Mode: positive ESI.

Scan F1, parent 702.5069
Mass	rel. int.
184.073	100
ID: Lipid: PC 30:2 (C38H72NO8P, [M+H]+). It comes off at 451 s. Energy setting: 30.
Peak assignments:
  184.073: C5H15NO4P+

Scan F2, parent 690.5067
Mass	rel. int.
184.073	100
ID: [M+H]+ of PC 29:1, C37H72NO8P (rule-based lipid annotation). It comes off at 452 s. Energy setting: 30.
Peak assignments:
  184.073: C5H15NO4P+

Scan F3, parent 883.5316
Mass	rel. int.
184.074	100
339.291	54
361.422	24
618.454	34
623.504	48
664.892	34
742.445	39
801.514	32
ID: No confident match or formula. It comes off at 452 s. Energy setting: 30.

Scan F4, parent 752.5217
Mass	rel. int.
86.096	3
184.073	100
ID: [M+H]+ of PC 34:5, C42H74NO8P. It comes off at 453 s. Energy setting: 30.
Peak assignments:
  184.073: C5H15NO4P+

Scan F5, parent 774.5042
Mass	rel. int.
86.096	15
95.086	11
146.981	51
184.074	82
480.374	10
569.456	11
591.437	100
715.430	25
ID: Ion C42H74NNaO8P+, likely [M+Na]+ of C42H74NO8P; structure open. Likely class: Glycerophospholipids. It comes off at 453 s. Energy setting: 30.
Peak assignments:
  86.096: C5H12N+
  95.086: C7H11+
  146.981: C2H5NaO4P+
  569.456: C37H61O4+
  715.430: C39H65NaO8P+ (C3H9N lost)

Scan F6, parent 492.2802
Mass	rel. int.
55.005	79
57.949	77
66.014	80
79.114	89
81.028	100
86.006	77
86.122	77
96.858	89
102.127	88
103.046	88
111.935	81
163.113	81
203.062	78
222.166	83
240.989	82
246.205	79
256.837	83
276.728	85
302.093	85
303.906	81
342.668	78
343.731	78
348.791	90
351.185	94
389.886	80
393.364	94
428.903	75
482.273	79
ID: Unassigned. It comes off at 453 s. Energy setting: 30.

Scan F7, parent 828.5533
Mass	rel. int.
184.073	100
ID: Ion C48H79NO8P+, likely [M+H]+ of C48H78NO8P; structure open. Likely class: Glycerophospholipids. It comes off at 454 s. Energy setting: 30.
Peak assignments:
  184.073: C5H15NO4P+

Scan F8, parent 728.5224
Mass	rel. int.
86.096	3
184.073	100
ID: [M+H]+ of PC 32:3, C40H74NO8P. It comes off at 454 s. Energy setting: 30.
Peak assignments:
  184.073: C5H15NO4P+

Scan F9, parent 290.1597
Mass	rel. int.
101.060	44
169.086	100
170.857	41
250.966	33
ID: The ion is C13H24NO6+. It comes off at 455 s. Energy setting: 30.
Chance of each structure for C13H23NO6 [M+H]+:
  diethyl 2-[(2S)-4-methyl-1-nitropentan-2-yl]propanedioate, CCOC(=O)C(C(=O)OCC)C(CC(C)C)C[N+](=O)[O-] 0.30
  none of these 0.70
Peak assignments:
  101.060: C5H9O2+
  169.086: C9H13O3+

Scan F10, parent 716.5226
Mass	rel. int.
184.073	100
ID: The ion is C39H75NO8P+. Likely class: Glycerophospholipids. It comes off at 455 s. Energy setting: 30.
Peak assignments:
  184.073: C5H15NO4P+

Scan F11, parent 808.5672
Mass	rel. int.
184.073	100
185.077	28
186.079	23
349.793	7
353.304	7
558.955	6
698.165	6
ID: No confident match or formula. It comes off at 455 s. Energy setting: 30.

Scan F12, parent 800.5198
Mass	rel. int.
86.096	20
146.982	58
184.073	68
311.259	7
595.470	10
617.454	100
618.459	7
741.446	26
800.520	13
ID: Ion C44H76NNaO8P+, likely [M+Na]+ of C44H76NO8P; structure open. Likely class: Glycerophospholipids. It comes off at 456 s. Energy setting: 30.
Peak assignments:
  86.096: C5H12N+
  146.982: C2H5NaO4P+
  595.470: C39H63O4+
  741.446: C41H67NaO8P+ (C3H9N lost)
  800.520: C44H76NNaO8P+ precursor

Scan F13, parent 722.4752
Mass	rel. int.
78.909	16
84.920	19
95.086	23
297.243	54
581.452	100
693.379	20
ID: phosphatidylethanolamine; PE 35:6; C40H68NO8P; [M+H]+. It comes off at 456 s. Energy setting: 30.
Peak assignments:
  95.086: C7H11+

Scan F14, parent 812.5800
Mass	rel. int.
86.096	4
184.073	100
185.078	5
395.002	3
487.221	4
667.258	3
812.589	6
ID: Tentative composition C45H83NO9P+. It comes off at 456 s. Energy setting: 30.
Peak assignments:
  184.073: C5H15NO4P+

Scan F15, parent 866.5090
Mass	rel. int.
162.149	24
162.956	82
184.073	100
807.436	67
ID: [M+K]+ of PC 40:9, C48H78NO8P. Another ion of the same compound would help confirm this. It comes off at 456 s. Energy setting: 30.
Peak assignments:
  162.149: C8H20NO2+
  162.956: C2H5KO4P+
  807.436: C45H69KO8P+ (C3H9N lost)

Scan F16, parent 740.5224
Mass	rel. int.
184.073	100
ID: Tentative composition C41H75NO8P+. It comes off at 457 s. Energy setting: 30.
Peak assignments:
  184.073: C5H15NO4P+

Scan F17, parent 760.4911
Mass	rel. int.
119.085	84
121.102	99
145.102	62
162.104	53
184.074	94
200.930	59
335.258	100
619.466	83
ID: The ion is C43H71NO8P+. Likely class: Glycerophospholipids. It comes off at 457 s. Energy setting: 30.
Peak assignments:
  119.085: C9H11+
  121.102: C9H13+
  335.258: C21H35O3+

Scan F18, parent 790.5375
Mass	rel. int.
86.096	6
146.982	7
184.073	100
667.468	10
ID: Tentative composition C45H77NO8P+. It comes off at 458 s. Energy setting: 30.
Peak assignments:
  86.096: C5H12N+
  184.073: C5H15NO4P+
  667.468: C38H68O7P+

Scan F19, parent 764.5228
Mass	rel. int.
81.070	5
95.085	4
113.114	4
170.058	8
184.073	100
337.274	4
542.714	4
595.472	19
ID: The ion is C43H75NO8P+. Likely class: Glycerophospholipids. It comes off at 458 s. Energy setting: 30.
Peak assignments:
  81.070: C6H9+
  170.058: C4H13NO4P+
  184.073: C5H15NO4P+
  595.472: C39H63O4+

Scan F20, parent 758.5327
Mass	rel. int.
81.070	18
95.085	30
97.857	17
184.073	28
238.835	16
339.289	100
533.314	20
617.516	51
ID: The ion is C41H77NO9P+. Likely class: Glycerophospholipids. It comes off at 459 s. Energy setting: 30.
Peak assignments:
  81.070: C6H9+
  95.085: C7H11+
  184.073: C5H15NO4P+
  339.289: C21H39O3+

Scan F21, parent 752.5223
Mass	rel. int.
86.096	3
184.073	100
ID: Ion C42H75NO8P+, likely [M+H]+ of C42H74NO8P; structure open. Likely class: Glycerophospholipids. It comes off at 459 s. Energy setting: 30.
Peak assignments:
  184.073: C5H15NO4P+

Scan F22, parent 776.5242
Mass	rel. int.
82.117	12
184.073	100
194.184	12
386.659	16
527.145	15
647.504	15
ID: Fragments are those of a phosphatidylcholine. Mass fits PC 36:7, C44H74NO8P, as [M+H]+. It comes off at 459 s. Energy setting: 30.
Peak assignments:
  184.073: C5H15NO4P+
  647.504: C43H67O4+

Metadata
Organism or sample type: Caenorhabditis elegans
Acquired on: Thermo Orbitrap ID-X Tribrid
Time: day 1 adult
Material: whole worms (day 1 adults)
Genotype: wild type
Medium: NGM plates with OP50, 51 mM NaCl
Method: positive mode lipidomics, C18
Run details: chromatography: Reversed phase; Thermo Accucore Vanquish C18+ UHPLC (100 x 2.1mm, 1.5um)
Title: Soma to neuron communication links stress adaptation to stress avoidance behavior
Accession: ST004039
